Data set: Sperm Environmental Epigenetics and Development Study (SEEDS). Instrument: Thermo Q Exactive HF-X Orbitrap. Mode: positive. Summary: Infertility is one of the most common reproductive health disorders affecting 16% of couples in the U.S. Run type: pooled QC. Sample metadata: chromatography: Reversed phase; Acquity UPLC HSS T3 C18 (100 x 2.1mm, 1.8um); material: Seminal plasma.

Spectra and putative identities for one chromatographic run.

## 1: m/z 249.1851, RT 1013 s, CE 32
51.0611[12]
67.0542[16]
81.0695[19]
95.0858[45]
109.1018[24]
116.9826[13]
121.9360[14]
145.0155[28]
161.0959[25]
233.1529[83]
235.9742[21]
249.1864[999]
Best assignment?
Composition C16H25O2+; not identified further.
Fragment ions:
- m/z 67.0542 C5H7+
- m/z 81.0695 C6H9+
- m/z 95.0858 C7H11+
- m/z 109.1018 C8H13+
- m/z 161.0959 C11H13O+
- m/z 233.1529 C15H21O2+
- m/z 249.1864 precursor

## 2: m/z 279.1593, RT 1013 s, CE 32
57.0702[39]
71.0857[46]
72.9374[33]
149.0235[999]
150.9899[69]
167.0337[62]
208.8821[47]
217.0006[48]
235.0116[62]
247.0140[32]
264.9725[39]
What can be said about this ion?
Composition C16H23O4+; not identified further.
Chance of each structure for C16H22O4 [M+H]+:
- Diisobutyl phthalate, CC(C)COC(=O)c1ccccc1C(=O)OCC(C)C: 0.14
- Octyl hydrogen phthalate, CCCCCCCCOC(=O)c1ccccc1C(=O)O: 0.10
- Dibutyl phthalate, CCCCOC(=O)c1ccccc1C(=O)OCCCC: 0.09
- 2-Methyl butyl propyl phthalate, CCCOC(=O)c1ccccc1C(=O)OCC(C)CC: 0.04
- not listed: 0.63
Fragment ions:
- m/z 71.0857 C5H11+
- m/z 149.0235 C8H5O3+
- m/z 167.0337 C8H7O4+

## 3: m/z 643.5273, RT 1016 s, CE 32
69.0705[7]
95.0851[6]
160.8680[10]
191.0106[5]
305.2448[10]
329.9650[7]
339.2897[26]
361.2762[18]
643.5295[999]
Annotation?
Likely formula C39H72O5 ([M+Na]+, ion C39H72NaO5+). Class: Glycerolipids.
Fragment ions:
- m/z 69.0705 C5H9+
- m/z 95.0851 C7H11+
- m/z 305.2448 C18H34NaO2+
- m/z 339.2897 C21H39O3+
- m/z 643.5295 precursor

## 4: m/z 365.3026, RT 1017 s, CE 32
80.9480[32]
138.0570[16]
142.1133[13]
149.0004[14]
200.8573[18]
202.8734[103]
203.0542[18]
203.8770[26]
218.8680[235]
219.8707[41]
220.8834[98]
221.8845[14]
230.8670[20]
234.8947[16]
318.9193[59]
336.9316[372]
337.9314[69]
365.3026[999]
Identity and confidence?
Unknown.

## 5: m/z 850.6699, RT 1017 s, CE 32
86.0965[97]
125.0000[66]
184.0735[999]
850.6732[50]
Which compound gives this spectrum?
Lipid: PC O-42:5 (C50H92NO7P, [M+H]+).
Fragment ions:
- m/z 86.0965 C5H12N+
- m/z 125.0000 C2H6O4P+
- m/z 184.0735 C5H15NO4P+
- m/z 850.6732 precursor

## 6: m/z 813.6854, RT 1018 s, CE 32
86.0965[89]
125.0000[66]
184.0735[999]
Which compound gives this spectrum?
sphingomyelin; SM 42:2;O2; C47H93N2O6P; [M+H]+.
Fragment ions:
- m/z 86.0965 C5H12N+
- m/z 125.0000 C2H6O4P+
- m/z 184.0735 C5H15NO4P+

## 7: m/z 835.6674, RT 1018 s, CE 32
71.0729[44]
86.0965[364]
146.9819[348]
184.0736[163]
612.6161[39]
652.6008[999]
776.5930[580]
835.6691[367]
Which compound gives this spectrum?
Lipid SM 42:2;O2 (C47H93N2O6P, [M+Na]+); chains and positions are not fixed.
Fragment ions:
- m/z 86.0965 C5H12N+
- m/z 146.9819 C2H5NaO4P+
- m/z 776.5930 C44H84NNaO6P+
- m/z 835.6691 precursor

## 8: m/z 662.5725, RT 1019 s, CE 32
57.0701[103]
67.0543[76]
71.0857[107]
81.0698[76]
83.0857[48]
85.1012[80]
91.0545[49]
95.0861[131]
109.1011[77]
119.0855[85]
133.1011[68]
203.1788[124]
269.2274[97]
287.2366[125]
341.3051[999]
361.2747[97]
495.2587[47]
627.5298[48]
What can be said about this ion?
Level 3: C41H72O5 | [M+NH4]+ | DG 18:0_20:4 or isomer.
Fragment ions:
- m/z 91.0545 C7H7+
- m/z 95.0861 C7H11+
- m/z 109.1011 C8H13+
- m/z 119.0855 C9H11+
- m/z 133.1011 C10H13+
- m/z 203.1788 C15H23+
- m/z 269.2274 C20H29+
- m/z 287.2366 C20H31O+
- m/z 341.3051 C21H41O3+
- m/z 361.2747 C23H37O3+

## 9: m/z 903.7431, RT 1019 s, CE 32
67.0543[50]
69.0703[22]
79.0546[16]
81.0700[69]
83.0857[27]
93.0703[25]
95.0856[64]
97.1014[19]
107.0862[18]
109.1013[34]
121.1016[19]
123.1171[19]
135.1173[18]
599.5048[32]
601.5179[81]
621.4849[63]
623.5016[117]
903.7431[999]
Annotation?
Likely formula C57H100O6 ([M+Na]+, ion C57H100NaO6+). Class: Glycerolipids.
Fragment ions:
- m/z 67.0543 C5H7+
- m/z 69.0703 C5H9+
- m/z 79.0546 C6H7+
- m/z 81.0700 C6H9+
- m/z 83.0857 C6H11+
- m/z 93.0703 C7H9+
- m/z 95.0856 C7H11+
- m/z 97.1014 C7H13+
- m/z 107.0862 C8H11+
- m/z 109.1013 C8H13+
- m/z 121.1016 C9H13+
- m/z 123.1171 C9H15+
- m/z 135.1173 C10H15+
- m/z 599.5048 C39H67O4+
- m/z 621.4849 C39H66NaO4+
- m/z 903.7431 precursor

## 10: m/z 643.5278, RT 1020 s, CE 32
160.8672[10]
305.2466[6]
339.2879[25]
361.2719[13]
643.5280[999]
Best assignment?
Likely formula C39H72O5 ([M+Na]+, ion C39H72NaO5+).
Fragment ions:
- m/z 305.2466 C20H33O2+
- m/z 339.2879 C19H40NaO3+
- m/z 361.2719 C21H38NaO3+
- m/z 643.5280 precursor

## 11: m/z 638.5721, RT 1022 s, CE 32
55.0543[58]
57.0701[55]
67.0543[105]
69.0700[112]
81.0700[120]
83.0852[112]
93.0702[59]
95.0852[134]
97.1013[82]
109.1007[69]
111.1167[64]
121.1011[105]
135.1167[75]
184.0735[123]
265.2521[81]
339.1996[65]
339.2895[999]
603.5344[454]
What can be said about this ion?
Level 3: DG 18:1_18:1 | C39H72O5 | [M+NH4]+.
Fragment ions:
- m/z 55.0543 C4H7+
- m/z 57.0701 C4H9+
- m/z 67.0543 C5H7+
- m/z 69.0700 C5H9+
- m/z 81.0700 C6H9+
- m/z 83.0852 C6H11+
- m/z 93.0702 C7H9+
- m/z 95.0852 C7H11+
- m/z 97.1013 C7H13+
- m/z 109.1007 C8H13+
- m/z 111.1167 C8H15+
- m/z 121.1011 C9H13+
- m/z 135.1167 C10H15+
- m/z 265.2521 C18H33O+
- m/z 339.2895 C21H39O3+
- m/z 603.5344 C39H71O4+

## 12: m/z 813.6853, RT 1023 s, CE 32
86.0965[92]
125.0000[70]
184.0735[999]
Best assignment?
Lipid: SM 42:2;O2 (C47H93N2O6P, [M+H]+).
Fragment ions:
- m/z 86.0965 C5H12N+
- m/z 125.0000 C2H6O4P+
- m/z 184.0735 C5H15NO4P+

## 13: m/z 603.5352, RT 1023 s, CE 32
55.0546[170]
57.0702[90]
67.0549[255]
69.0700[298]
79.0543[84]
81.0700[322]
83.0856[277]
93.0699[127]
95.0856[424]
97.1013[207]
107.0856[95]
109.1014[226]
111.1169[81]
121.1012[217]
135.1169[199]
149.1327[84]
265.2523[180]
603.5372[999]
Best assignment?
Composition C39H71O4+; not identified further. Class: Glycerolipids.
Fragment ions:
- m/z 55.0546 C4H7+
- m/z 57.0702 C4H9+
- m/z 67.0549 C5H7+
- m/z 69.0700 C5H9+
- m/z 79.0543 C6H7+
- m/z 81.0700 C6H9+
- m/z 83.0856 C6H11+
- m/z 93.0699 C7H9+
- m/z 95.0856 C7H11+
- m/z 97.1013 C7H13+
- m/z 107.0856 C8H11+
- m/z 109.1014 C8H13+
- m/z 111.1169 C8H15+
- m/z 121.1012 C9H13+
- m/z 135.1169 C10H15+
- m/z 149.1327 C11H17+
- m/z 265.2523 C18H33O+
- m/z 603.5372 precursor

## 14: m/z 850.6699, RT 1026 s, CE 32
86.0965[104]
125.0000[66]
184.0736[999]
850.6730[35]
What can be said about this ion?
ether phosphatidylcholine; PC O-42:5; C50H92NO7P; [M+H]+.
Fragment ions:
- m/z 86.0965 C5H12N+
- m/z 125.0000 C2H6O4P+
- m/z 184.0736 C5H15NO4P+
- m/z 850.6730 precursor

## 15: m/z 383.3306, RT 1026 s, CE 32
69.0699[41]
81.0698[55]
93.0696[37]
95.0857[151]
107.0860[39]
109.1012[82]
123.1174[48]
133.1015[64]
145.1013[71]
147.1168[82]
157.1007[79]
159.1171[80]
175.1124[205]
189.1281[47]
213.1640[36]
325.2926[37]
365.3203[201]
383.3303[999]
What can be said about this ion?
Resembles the [M+H-H2O]+ spectrum of cholestan-6-oxo-3,5-diol (LMST01010126) (CC(C)CCCC(C)C1CCC2C3CC(=O)C4(O)CC(O)CCC4(C)C3CCC12C, m/z 401.3414); the precursor differs by -H2O. Ion formula C27H43O+. The link is tentative.
Fragment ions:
- m/z 69.0699 C5H9+
- m/z 81.0698 C6H9+
- m/z 93.0696 C7H9+
- m/z 95.0857 C7H11+
- m/z 107.0860 C8H11+
- m/z 109.1012 C8H13+
- m/z 123.1174 C9H15+
- m/z 133.1015 C10H13+
- m/z 145.1013 C11H13+
- m/z 147.1168 C11H15+
- m/z 157.1007 C12H13+
- m/z 159.1171 C12H15+
- m/z 175.1124 C12H15O+
- m/z 189.1281 C13H17O+
- m/z 213.1640 C16H21+
- m/z 365.3203 C27H41+
- m/z 383.3303 precursor

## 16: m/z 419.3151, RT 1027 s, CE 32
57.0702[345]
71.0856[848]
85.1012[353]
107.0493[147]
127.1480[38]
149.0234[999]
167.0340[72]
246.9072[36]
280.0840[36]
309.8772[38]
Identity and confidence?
Best formula C26H42O4 as [M+H]+; not identified further.
Fragment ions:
- m/z 57.0702 C4H9+
- m/z 71.0856 C5H11+
- m/z 85.1012 C6H13+
- m/z 107.0493 C7H7O+
- m/z 149.0234 C8H5O3+
- m/z 167.0340 C8H7O4+

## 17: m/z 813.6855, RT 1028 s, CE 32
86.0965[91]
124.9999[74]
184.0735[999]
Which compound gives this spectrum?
sphingomyelin; SM 42:2;O2; C47H93N2O6P; [M+H]+. Only the total of carbons and double bonds is known.
Fragment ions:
- m/z 86.0965 C5H12N+
- m/z 124.9999 C2H6O4P+
- m/z 184.0735 C5H15NO4P+

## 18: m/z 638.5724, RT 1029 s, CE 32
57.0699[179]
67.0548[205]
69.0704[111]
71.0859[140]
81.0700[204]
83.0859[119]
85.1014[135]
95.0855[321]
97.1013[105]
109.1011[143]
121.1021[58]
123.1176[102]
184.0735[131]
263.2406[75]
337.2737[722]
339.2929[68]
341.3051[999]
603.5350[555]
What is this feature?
Lipid: DG 18:0_18:2 (C39H72O5, [M+NH4]+).
Fragment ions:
- m/z 57.0699 C4H9+
- m/z 67.0548 C5H7+
- m/z 69.0704 C5H9+
- m/z 71.0859 C5H11+
- m/z 81.0700 C6H9+
- m/z 83.0859 C6H11+
- m/z 85.1014 C6H13+
- m/z 95.0855 C7H11+
- m/z 97.1013 C7H13+
- m/z 109.1011 C8H13+
- m/z 121.1021 C9H13+
- m/z 123.1176 C9H15+
- m/z 337.2737 C21H37O3+
- m/z 341.3051 C21H41O3+
- m/z 603.5350 C39H71O4+

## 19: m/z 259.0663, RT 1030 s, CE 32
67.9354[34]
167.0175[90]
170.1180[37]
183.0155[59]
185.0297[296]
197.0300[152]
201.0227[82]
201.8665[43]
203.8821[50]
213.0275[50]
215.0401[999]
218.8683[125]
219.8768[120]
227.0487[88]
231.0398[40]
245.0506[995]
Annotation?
No confident match or formula.

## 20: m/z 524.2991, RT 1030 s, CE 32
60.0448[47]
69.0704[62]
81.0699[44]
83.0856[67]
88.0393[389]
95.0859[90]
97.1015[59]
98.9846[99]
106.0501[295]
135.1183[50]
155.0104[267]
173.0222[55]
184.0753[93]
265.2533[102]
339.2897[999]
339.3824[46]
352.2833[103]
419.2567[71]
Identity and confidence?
Level 3: C24H46NO9P | [M+H]+ | LPS 18:1 or isomer.
Fragment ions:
- m/z 81.0699 C6H9+
- m/z 88.0393 C3H6NO2+
- m/z 98.9846 H4O4P+
- m/z 106.0501 C3H8NO3+
- m/z 155.0104 C3H8O5P+
- m/z 265.2533 C18H33O+
- m/z 339.2897 C21H39O3+

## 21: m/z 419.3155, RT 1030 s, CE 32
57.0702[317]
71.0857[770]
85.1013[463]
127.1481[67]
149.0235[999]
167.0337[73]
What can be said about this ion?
C26H43O4+ fits the precursor and fragments; [M+H]+ of C26H42O4. Structure not assigned.
Fragment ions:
- m/z 57.0702 C4H9+
- m/z 71.0857 C5H11+
- m/z 85.1013 C6H13+
- m/z 127.1481 C9H19+
- m/z 149.0235 C8H5O3+
- m/z 167.0337 C8H7O4+

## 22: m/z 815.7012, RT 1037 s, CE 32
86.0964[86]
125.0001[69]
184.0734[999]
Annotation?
Level 3: SM 42:1;O2 | C47H95N2O6P | [M+H]+.
Fragment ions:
- m/z 86.0964 C5H12N+
- m/z 125.0001 C2H6O4P+
- m/z 184.0734 C5H15NO4P+

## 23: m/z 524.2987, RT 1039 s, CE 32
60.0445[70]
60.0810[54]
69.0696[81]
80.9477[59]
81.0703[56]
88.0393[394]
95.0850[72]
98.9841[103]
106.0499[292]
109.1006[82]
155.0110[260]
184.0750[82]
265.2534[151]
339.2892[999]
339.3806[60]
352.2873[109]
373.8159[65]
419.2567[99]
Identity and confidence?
C24H46NO9P, [M+H]+: LPS 18:1 or an isomer (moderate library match). Compound class: lysophosphatidylserine.
Fragment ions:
- m/z 81.0703 C6H9+
- m/z 88.0393 C3H6NO2+
- m/z 98.9841 H4O4P+
- m/z 106.0499 C3H8NO3+
- m/z 109.1006 C8H13+
- m/z 155.0110 C3H8O5P+
- m/z 265.2534 C18H33O+
- m/z 339.2892 C21H39O3+

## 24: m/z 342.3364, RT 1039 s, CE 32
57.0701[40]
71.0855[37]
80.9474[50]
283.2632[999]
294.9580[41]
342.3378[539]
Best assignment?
Likely formula C21H44NO2 ([M]+, ion C21H44NO2+). Class: Organonitrogen compounds.
Chance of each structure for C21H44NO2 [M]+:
- hexadecanoylcholine, CCCCCCCCCCCCCCCC(=O)OCC[N+](C)(C)C: 0.53
- not listed: 0.47
Fragment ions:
- m/z 57.0701 C4H9+
- m/z 283.2632 C18H35O2+
- m/z 342.3378 precursor

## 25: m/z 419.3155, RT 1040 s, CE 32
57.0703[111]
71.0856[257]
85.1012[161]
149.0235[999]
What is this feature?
Formula C26H42O4 ([M+H]+), rings plus double bonds: 6. No structure assigned.
Fragment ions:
- m/z 57.0703 C4H9+
- m/z 71.0856 C5H11+
- m/z 85.1012 C6H13+
- m/z 149.0235 C8H5O3+

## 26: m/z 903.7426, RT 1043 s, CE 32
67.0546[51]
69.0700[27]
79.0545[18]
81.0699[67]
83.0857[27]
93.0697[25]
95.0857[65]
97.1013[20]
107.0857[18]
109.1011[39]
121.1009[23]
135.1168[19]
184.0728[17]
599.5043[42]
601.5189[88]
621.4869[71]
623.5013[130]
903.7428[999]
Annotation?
Likely formula C57H100O6 ([M+Na]+, ion C57H100NaO6+). Class: Glycerolipids.
Fragment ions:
- m/z 67.0546 C5H7+
- m/z 69.0700 C5H9+
- m/z 79.0545 C6H7+
- m/z 81.0699 C6H9+
- m/z 83.0857 C6H11+
- m/z 93.0697 C7H9+
- m/z 95.0857 C7H11+
- m/z 97.1013 C7H13+
- m/z 107.0857 C8H11+
- m/z 109.1011 C8H13+
- m/z 121.1009 C9H13+
- m/z 135.1168 C10H15+
- m/z 184.0728 C9H12O4+•
- m/z 599.5043 C39H67O4+
- m/z 623.5013 C39H68NaO4+
- m/z 903.7428 precursor

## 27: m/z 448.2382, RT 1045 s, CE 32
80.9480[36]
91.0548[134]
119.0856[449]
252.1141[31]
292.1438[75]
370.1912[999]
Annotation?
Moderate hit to 2-(2H-Benzotriazol-2-yl)-4,6-bis(1-methyl-1-phenylethyl)phenol, CC(C)(c1ccccc1)c1cc(-n2nc3ccccc3n2)c(O)c(C(C)(C)c2ccccc2)c1; C30H29N3O as [M+H]+. The formula is firmer than the structure.
Fragment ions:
- m/z 91.0548 C7H7+
- m/z 119.0856 C9H11+
- m/z 252.1141 C15H14N3O+
- m/z 292.1438 C18H18N3O+
- m/z 370.1912 C24H24N3O+

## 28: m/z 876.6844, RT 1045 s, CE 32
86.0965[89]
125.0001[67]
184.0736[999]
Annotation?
Lipid PC O-44:6 (C52H94NO7P, [M+H]+); chains and positions are not fixed.
Fragment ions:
- m/z 86.0965 C5H12N+
- m/z 125.0001 C2H6O4P+
- m/z 184.0736 C5H15NO4P+

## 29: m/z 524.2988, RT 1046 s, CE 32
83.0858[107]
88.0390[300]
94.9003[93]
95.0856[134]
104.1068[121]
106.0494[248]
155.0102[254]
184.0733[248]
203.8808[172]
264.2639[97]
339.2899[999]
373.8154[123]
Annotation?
Likely formula C24H46NO9P ([M+H]+, ion C24H47NO9P+). Class: Glycerophospholipids.
Fragment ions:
- m/z 83.0858 C6H11+
- m/z 88.0390 C3H6NO2+
- m/z 95.0856 C7H11+
- m/z 104.1068 C5H14NO+
- m/z 106.0494 C3H8NO3+
- m/z 155.0102 C3H8O5P+
- m/z 184.0733 C5H15NO4P+
- m/z 339.2899 C21H39O3+
